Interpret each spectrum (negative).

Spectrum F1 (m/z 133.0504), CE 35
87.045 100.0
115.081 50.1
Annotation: Composition C5H9O4-; not identified further. Confidence 1.00. Retention time: 524 s.

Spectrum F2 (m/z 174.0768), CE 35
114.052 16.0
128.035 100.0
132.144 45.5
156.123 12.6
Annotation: Composition C7H12NO4-; not identified further. Confidence 0.97. Retention time: 736 s.

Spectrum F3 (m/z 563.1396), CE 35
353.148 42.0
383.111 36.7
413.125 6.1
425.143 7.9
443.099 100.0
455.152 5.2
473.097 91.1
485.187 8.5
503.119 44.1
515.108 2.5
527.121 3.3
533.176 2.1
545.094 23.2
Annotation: Composition C26H27O14-; not identified further. Confidence 0.96. Retention time: 1195 s.

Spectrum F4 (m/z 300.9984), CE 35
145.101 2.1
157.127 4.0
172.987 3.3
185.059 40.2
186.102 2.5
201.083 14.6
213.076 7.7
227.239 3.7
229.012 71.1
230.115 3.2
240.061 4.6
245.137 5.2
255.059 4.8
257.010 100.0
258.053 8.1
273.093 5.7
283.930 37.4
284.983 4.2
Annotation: Ellagic acid, O=c1oc2c(O)c(O)cc3c(=O)oc4c(O)c(O)cc1c4c23 or a close isomer (C14H6O8, [M-H]-). Confidence 0.95. Retention time: 1407 s.
Possible structures for C14H6O8 [M-H]- (probability): Ellagic acid, O=c1oc2c(O)c(O)cc3c(=O)oc4c(O)c(O)cc1c4c23, p=44%; O=c1cc(O)c2c(O)oc3c(=O)cc(O)c4c(O)oc1c2c43, p=4%; other, p=52%

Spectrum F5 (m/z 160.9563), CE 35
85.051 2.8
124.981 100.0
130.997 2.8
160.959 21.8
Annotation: Composition C6H3Cl2O-; not identified further. Possibly formed in the source. Confidence 0.93. Retention time: 2419 s.

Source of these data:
Listed for the study as a whole: Jatropha curcas, blank sample
MS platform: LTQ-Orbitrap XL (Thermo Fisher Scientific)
Run details: isolate: KDRI2022_SE15_JC0001; dev stage: stage 1 (female flower-buds); organism: Jatropha curcas; tissue: fruit
Dataset: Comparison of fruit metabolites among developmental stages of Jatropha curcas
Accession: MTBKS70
